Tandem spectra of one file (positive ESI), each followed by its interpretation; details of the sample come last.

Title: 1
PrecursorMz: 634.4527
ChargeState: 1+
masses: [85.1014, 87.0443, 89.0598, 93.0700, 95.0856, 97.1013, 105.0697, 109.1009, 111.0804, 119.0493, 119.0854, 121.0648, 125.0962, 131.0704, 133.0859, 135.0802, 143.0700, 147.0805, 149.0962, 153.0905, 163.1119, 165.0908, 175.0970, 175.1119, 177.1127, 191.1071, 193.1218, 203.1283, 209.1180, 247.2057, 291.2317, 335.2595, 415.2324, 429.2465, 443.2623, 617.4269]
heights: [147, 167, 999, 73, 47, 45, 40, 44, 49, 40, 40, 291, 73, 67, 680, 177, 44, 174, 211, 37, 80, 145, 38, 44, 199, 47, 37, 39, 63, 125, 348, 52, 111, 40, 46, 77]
annotation: ["C6H13+", "C4H7O2+", "C4H9O2+", "C7H9+", null, null, null, null, null, "C8H7O+", "C9H11+", "C8H9O+", null, "C6H11O3+", "C6H13O3+", "C9H11O+", null, "C10H11O+", "C10H13O+", null, "C11H15O+", "C10H13O2+", "C8H15O4+", null, "C8H17O4+", "C12H15O2+", "C12H17O2+", null, "C12H17O3+", "C17H27O+", "C19H31O2+", null, null, null, null, "C33H61O10+ loss of NH3"]
Annotation: Tentative: Nonoxynol-9 (C33H60O10, [M+NH4]+), c1(CCCCCCCCC)ccc(OCCOCCOCCOCCOCCOCCOCCOCCOCCO)cc1, or a close isomer. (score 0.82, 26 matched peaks). RT 10.7 min.

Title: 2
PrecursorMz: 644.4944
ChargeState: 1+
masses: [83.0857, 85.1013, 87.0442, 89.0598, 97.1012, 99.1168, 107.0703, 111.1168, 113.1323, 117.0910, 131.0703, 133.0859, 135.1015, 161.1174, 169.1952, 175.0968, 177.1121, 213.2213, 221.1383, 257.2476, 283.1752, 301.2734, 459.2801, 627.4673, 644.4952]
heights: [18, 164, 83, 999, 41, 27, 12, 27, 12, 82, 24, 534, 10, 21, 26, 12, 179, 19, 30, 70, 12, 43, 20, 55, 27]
annotation: ["C6H11+", "C6H13+", "C4H7O2+", "C4H9O2+", "C7H13+", "C7H15+", "C4H11O3+", "C8H15+", "C8H17+", "C6H13O2+", "C6H11O3+", "C6H13O3+", "C6H15O3+", "C8H17O3+", "C12H25+", "C8H15O4+", "C8H17O4+", "C14H29O+", "C10H21O5+", "C16H33O2+", "C12H27O7+", "C18H37O3+", "C20H43O11+", "C32H67O11+ loss of NH3", "C32H70NO11+ (precursor)"]
Annotation: Level 3: related to the [M+NH4]+ ion of Polidocanol, CCCCCCCCCCCCOCCOCCOCCOCCOCCOCCOCCOCCOCCO, with +C2H4O (+44.0262 Da). (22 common, 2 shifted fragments) Formula C32H66O11, [M+NH4]+. The link is tentative. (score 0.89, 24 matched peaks). RT 10.8 min.

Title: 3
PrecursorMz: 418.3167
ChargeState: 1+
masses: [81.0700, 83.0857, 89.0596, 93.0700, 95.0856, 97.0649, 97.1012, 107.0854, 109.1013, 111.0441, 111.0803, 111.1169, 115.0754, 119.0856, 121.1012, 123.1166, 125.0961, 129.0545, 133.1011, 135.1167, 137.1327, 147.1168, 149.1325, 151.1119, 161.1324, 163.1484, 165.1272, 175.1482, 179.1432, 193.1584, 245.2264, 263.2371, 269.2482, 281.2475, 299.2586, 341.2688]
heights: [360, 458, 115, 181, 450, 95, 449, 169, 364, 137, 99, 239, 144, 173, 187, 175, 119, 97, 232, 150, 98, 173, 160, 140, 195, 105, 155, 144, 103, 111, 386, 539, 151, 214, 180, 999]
annotation: ["C6H9+", "C6H11+", null, "C7H9+", "C7H11+", "C6H9O+", "C7H13+", "C8H11+", "C8H13+", "C6H7O2+", "C7H11O+", "C8H15+", "C6H11O2+", "C9H11+", "C9H13+", "C9H15+", "C8H13O+", "C6H9O3+", "C10H13+", "C10H15+", "C10H17+", "C11H15+", "C11H17+", "C10H15O+", "C12H17+", "C12H19+", "C11H17O+", "C13H19+", "C12H19O+", "C13H21O+", null, null, "C17H33O2+", "C18H33O2+", "C18H35O3+", "C20H37O4+ loss of C2H7NO2"]
Annotation: C22H44NO6+; most likely C22H40O6 as [M+NH4]+. No structure assigned. RT 10.8 min.

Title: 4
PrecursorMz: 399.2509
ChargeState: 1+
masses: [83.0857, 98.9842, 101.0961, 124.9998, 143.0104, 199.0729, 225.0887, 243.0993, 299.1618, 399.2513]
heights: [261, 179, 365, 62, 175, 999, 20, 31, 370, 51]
annotation: ["C6H11+", "H4O4P+", "C6H13O+ (piece *CCOCCCC)", "C2H6O4P+", "C2H8O5P+", "C6H16O5P+", "C8H18O5P+", "C8H20O6P+", "C12H28O6P+ (piece *OP(=O)(OCCOCCCC)OCCOCCCC)", "C18H40O7P+ (precursor)"]
Annotation: C18H39O7P, seen as [M+H]+. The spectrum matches Tri(butoxyethyl)phosphate, CCCCOCCOP(=O)(OCCOCCCC)OCCOCCCC (MSI level 2). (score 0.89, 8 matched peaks). RT 10.4 min.

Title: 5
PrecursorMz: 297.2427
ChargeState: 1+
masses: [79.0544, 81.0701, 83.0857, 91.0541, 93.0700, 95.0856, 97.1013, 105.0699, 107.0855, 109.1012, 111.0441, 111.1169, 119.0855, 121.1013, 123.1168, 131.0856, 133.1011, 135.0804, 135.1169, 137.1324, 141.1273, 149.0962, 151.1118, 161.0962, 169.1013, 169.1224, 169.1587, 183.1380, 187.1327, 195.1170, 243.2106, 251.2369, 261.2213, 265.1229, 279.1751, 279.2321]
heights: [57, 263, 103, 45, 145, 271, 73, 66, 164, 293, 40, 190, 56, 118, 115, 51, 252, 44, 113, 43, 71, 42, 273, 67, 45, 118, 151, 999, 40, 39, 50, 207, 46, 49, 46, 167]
annotation: ["C6H7+", "C6H9+", "C6H11+", "C7H7+", "C7H9+", "C7H11+", "C7H13+", "C8H9+", "C8H11+", "C8H13+", "C6H7O2+", "C8H15+", "C9H11+", "C9H13+", "C9H15+", "C10H11+", "C10H13+", "C9H11O+", "C10H15+", "C10H17+", "C9H17O+", "C10H13O+", "C10H15O+", "C11H13O+", null, "C10H17O2+", "C11H21O+", "C11H19O2+", "C10H19O3+", null, "C18H27+ loss of 3 H2O", "C17H31O+ loss of CH2O2", "C18H29O+ loss of 2 H2O", null, null, "C18H31O2+ loss of H2O"]
Annotation: Ion formula C18H33O3+; adduct and structure open. RT 10.6 min.

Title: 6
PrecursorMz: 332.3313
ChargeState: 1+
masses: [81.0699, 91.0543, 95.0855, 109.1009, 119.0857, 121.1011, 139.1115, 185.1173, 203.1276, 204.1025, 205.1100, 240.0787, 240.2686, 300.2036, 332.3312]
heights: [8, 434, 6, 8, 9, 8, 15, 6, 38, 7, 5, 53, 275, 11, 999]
annotation: [null, "C7H7+", null, null, null, null, null, null, null, null, null, null, "C16H34N+ loss of C7H8", null, "C23H42N+ (precursor)"]
Annotation: [M]+ of C23H42N: Benzyl-dimethyl-tetradecylammonium, CCCCCCCCCCCCCC[N+](C)(C)Cc1ccccc1, or an isomer much like it. Likely class: Benzene and substituted derivatives. RT 10.8 min.
Ranked candidates for C23H42N [M]+: 0.48 Benzyl-dimethyl-tetradecylammonium, CCCCCCCCCCCCCC[N+](C)(C)Cc1ccccc1 | 0.52 something else

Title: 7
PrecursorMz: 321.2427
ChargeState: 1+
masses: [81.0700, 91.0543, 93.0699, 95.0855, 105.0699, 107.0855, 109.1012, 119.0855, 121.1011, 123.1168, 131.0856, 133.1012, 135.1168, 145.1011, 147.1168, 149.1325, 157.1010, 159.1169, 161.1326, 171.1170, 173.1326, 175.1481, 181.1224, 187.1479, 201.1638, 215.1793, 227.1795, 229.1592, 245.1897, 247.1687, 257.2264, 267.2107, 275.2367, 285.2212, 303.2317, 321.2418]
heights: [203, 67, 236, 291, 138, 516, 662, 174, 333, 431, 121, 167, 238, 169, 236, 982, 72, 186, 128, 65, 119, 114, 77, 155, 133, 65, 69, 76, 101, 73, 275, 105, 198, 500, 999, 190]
annotation: ["C6H9+", "C7H7+", "C7H9+", "C7H11+", "C8H9+", "C8H11+", "C8H13+", "C9H11+", "C9H13+", "C9H15+", "C10H11+", "C10H13+", "C10H15+", "C11H13+", "C11H15+", "C11H17+", "C12H13+", "C12H15+", "C12H17+", "C13H15+", "C13H17+", "C13H19+", "C11H17O2+", "C14H19+", "C15H21+", "C16H23+", "C17H23+ loss of C3H10O3", null, "C17H25O+ loss of C3H8O2", "C16H23O2+ loss of C4H10O", "C19H29+ loss of CH2O2 + H2O", "C20H27+ loss of 3 H2O", "C19H31O+ loss of CH2O2", "C20H29O+ loss of 2 H2O", "C20H31O2+ loss of H2O", "C20H33O3+ (precursor)"]
Annotation: Ion formula C20H33O3+; adduct and structure open. Likely class: Prenol lipids. RT 10.3 min.

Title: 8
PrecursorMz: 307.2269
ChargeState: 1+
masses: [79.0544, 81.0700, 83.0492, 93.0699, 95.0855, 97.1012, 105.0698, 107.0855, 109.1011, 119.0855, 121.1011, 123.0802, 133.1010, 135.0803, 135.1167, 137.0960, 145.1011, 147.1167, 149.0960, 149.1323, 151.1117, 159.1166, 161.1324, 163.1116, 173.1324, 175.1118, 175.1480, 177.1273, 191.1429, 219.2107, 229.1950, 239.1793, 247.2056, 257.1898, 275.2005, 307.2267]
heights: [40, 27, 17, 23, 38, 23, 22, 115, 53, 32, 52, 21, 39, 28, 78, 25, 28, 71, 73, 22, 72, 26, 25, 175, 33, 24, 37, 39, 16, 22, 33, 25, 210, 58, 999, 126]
annotation: ["C6H7+", null, null, null, null, null, null, "C8H11+", "C8H13+", null, "C9H13+", null, null, null, "C10H15+", null, null, "C11H15+", "C10H13O+", null, "C10H15O+", null, null, "C11H15O+", null, null, null, null, null, null, null, null, "C17H27O+ loss of C2H4O2", "C18H25O+ loss of CH6O2", "C18H27O2+ loss of CH4O", "C19H31O3+ (precursor)"]
Annotation: C19H31O3+; most likely C19H30O3 as [M+H]+. No structure assigned. RT 10.7 min.

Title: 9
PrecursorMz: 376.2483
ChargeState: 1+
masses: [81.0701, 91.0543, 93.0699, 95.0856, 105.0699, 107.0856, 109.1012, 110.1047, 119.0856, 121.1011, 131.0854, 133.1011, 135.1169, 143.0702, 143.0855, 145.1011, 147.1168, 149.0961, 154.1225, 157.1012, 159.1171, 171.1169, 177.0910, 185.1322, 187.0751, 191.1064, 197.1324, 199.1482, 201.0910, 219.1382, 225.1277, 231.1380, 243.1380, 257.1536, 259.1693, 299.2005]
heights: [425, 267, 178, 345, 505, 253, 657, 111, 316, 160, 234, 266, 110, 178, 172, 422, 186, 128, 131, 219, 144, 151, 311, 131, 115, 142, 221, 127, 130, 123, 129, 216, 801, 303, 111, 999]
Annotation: Unassigned. RT 10.6 min.

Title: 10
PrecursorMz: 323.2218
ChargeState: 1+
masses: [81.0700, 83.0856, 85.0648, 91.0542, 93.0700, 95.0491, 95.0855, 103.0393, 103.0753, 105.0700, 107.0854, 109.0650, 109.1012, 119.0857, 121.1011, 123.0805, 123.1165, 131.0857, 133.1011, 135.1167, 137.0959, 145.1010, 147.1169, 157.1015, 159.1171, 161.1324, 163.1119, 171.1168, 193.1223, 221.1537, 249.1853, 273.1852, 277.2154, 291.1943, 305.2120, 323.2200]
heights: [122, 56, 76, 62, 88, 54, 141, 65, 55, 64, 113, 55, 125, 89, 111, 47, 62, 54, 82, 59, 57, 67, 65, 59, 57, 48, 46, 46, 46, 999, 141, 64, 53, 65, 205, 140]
annotation: ["C6H9+", "C6H11+", "C5H9O+", "C7H7+", "C7H9+", "C6H7O+", "C7H11+", "C4H7O3+", "C5H11O2+", "C8H9+", "C8H11+", "C7H9O+", "C8H13+", "C9H11+", "C9H13+", "C8H11O+", "C9H15+", "C10H11+", "C10H13+", "C10H15+", "C9H13O+", "C11H13+", "C11H15+", "C12H13+", "C12H15+", "C12H17+", "C11H15O+", "C13H15+", "C12H17O2+", "C14H21O2+", "C16H25O2+ loss of C3H6O2", "C18H25O2+ loss of CH6O2", "C18H29O2+ loss of CH2O2", null, "C19H29O3+ loss of H2O", "C19H31O4+ (precursor)"]
Annotation: C19H31O4+; most likely C19H30O4 as [M+H]+. No structure assigned. RT 10.4 min.

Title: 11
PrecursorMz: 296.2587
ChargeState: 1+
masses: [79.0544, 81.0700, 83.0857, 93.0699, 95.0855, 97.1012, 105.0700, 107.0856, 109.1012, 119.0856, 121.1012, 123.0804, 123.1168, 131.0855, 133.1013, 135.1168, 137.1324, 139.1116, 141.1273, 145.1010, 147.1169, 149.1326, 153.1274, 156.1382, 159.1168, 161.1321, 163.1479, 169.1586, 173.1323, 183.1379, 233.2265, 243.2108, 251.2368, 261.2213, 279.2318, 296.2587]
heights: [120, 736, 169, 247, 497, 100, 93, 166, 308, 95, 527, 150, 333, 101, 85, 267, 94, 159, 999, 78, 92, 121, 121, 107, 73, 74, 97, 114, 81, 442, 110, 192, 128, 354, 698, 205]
annotation: ["C6H7+", "C6H9+", "C6H11+", "C7H9+", "C7H11+", "C7H13+", "C8H9+", "C8H11+", "C8H13+", "C9H11+", "C9H13+", "C8H11O+", "C9H15+", "C10H11+", "C10H13+", "C10H15+", "C10H17+", "C9H15O+", "C9H17O+", "C11H13+", "C11H15+", "C11H17+", "C10H17O+", "C9H18NO+", "C12H15+", "C12H17+", "C12H19+", "C11H21O+", null, "C11H19O2+", "C17H29+ loss of CH5NO2", "C18H27+ loss of 2 H2O + NH3", "C17H31O+ loss of CH3NO", "C18H29O+ loss of H2O + NH3", "C18H31O2+ loss of NH3", "C18H34NO2+ (precursor)"]
Annotation: Ion formula C18H34NO2+; adduct and structure open. RT 10.3 min.

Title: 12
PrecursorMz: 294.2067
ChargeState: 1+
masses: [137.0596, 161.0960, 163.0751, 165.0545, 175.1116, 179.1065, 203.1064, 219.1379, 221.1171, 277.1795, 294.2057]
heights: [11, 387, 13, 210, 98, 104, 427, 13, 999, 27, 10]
annotation: [null, "C11H13O+", null, "C9H9O3+", "C12H15O+", "C11H15O2+", null, null, "C13H17O3+ loss of C4H11N", null, "C17H28NO3+ (precursor)"]
Annotation: Ion formula C17H28NO3+; adduct and structure open. RT 10.4 min.

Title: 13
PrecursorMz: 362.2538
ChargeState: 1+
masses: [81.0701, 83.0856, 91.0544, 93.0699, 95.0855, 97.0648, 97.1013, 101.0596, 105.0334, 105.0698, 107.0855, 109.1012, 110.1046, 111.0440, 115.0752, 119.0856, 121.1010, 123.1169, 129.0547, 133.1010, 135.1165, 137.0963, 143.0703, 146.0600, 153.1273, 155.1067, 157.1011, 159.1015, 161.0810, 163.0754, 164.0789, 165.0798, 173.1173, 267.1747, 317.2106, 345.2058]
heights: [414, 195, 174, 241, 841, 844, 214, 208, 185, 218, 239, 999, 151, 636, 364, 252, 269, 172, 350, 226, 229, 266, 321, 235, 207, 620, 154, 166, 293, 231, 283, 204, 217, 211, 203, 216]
annotation: ["C6H9+", "C6H11+", "C7H7+", "C7H9+", "C7H11+", "C6H9O+", "C7H13+", "C5H9O2+", "C7H5O+", "C8H9+", "C8H11+", "C8H13+", null, "C6H7O2+", "C6H11O2+", "C9H11+", "C9H13+", "C9H15+", "C6H9O3+", "C10H13+", "C10H15+", "C9H13O+", "C7H11O3+", null, "C10H17O+", "C9H15O2+", "C12H13+", "C8H15O3+", "C7H13O4+", "C10H11O2+", null, null, "C9H17O3+", null, null, null]
Annotation: Ion formula C18H36NO6+; adduct and structure open. RT 10.5 min.

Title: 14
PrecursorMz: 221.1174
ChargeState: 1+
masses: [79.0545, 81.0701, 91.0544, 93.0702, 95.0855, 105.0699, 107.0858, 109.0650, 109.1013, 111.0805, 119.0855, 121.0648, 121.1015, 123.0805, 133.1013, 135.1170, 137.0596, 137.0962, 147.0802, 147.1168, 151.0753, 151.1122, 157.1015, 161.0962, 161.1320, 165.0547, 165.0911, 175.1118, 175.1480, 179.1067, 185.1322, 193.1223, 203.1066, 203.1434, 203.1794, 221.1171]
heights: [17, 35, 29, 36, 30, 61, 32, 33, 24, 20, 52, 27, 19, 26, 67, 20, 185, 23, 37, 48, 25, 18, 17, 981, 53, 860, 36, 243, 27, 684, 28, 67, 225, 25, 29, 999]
annotation: [null, null, null, null, null, "C8H9+", null, null, null, null, "C9H11+", null, null, null, "C10H13+ loss of C3H4O3", null, "C8H9O2+ loss of C5H8O", null, null, "C11H15+ loss of C2H2O3", null, null, null, "C11H13O+ loss of C2H4O2", null, "C9H9O3+ loss of C4H8", null, "C12H15O+ loss of CH2O2", null, "C11H15O2+ loss of C2H2O", null, "C12H17O2+ loss of CO", "C13H15O2+ loss of H2O", null, null, "C13H17O3+ (precursor)"]
Annotation: Ion formula C13H17O3+; adduct and structure open. RT 10.4 min.

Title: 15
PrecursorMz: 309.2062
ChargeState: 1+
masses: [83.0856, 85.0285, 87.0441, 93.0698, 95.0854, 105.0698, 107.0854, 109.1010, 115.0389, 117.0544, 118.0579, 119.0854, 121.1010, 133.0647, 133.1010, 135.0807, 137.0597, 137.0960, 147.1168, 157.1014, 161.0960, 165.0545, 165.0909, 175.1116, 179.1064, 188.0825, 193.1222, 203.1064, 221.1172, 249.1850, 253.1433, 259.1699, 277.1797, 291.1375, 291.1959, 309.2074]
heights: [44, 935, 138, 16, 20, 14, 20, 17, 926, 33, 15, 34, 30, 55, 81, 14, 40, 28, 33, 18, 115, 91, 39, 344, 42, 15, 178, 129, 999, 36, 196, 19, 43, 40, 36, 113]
annotation: ["C6H11+", "C4H5O2+", "C4H7O2+", null, null, null, null, null, "C5H7O3+", null, null, null, null, "C9H9O+", "C10H13+", null, null, null, null, null, "C11H13O+", "C9H9O3+", null, "C12H15O+", "C11H15O2+", null, "C12H17O2+", null, "C13H17O3+ loss of C5H12O", null, "C14H21O4+ loss of C4H8", null, "C17H25O3+ loss of CH4O", null, null, "C18H29O4+ (precursor)"]
Annotation: Ion formula C18H29O4+; adduct and structure open. RT 10.3 min.

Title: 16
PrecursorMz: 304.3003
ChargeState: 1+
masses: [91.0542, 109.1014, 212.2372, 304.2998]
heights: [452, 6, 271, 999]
annotation: ["C7H7+", null, "C14H30N+ loss of C7H8", "C21H38N+ (precursor)"]
Annotation: [M]+ of C21H38N: Benzododecinium, CCCCCCCCCCCC[N+](C)(C)Cc1ccccc1, or an isomer much like it. RT 10.3 min.
Ranked candidates for C21H38N [M]+: 0.97 Benzododecinium, CCCCCCCCCCCC[N+](C)(C)Cc1ccccc1 | 0.03 something else

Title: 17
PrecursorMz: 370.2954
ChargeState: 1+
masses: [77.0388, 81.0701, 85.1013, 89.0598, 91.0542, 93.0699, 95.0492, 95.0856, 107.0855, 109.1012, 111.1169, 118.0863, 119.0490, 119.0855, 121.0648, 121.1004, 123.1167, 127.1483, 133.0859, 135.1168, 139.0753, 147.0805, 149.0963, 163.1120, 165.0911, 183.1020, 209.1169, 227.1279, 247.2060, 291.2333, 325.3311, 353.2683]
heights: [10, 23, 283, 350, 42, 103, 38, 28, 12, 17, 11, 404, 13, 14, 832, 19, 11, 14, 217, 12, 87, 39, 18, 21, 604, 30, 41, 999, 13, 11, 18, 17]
annotation: [null, null, "C6H13+", null, "C7H7+", "C7H9+", null, null, null, null, null, null, null, null, "C8H9O+", null, null, null, null, null, "C8H11O2+", null, null, null, "C10H13O2+", null, null, "C12H19O4+", null, null, null, null]
Annotation: Ion formula C21H40NO4+; adduct and structure open. Likely class: Phenol ethers. RT 10.8 min.

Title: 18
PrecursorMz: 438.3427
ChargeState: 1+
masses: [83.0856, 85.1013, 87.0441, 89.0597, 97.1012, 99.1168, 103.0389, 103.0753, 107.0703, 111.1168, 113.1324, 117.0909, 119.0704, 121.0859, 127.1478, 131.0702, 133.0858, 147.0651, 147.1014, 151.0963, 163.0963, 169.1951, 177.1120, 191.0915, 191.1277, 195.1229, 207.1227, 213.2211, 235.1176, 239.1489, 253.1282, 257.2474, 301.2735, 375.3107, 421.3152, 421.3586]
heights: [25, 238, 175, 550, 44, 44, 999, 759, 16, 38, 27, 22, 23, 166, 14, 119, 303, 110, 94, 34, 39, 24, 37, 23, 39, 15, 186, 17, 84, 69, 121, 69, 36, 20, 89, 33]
annotation: [null, "C6H13+", "C4H7O2+", "C4H9O2+", "C7H13+", "C7H15+", "C4H7O3+", "C5H11O2+", null, null, null, null, null, "C5H13O3+", null, "C6H11O3+", "C6H13O3+", "C6H11O4+", "C7H15O3+", null, null, null, null, null, null, null, "C9H19O5+", null, "C10H19O6+", "C10H23O6+", "C10H21O7+", "C16H33O2+", null, null, "C22H45O7+ loss of NH3", null]
Annotation: C22H48NO7+; most likely C22H44O7 as [M+NH4]+. No structure assigned. RT 10.9 min.
Ranked candidates for C22H44O7 [M+NH4]+: 0.49 3,6,9,12,15-Pentaoxaheptacosanoicacid, CCCCCCCCCCCCOCCOCCOCCOCCOCC(=O)O | 0.51 something else

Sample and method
Source given for the study: environmental samples
MS platform: Q Exactive
Preparation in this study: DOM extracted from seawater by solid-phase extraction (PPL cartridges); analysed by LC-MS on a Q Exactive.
Run details: setting: coral reef; extract: solid-phase extraction (PPL); method: Q Exactive LC-MS; material: coral reef seawater dissolved organic matter
Project: DOM - Curacao Coral Reef
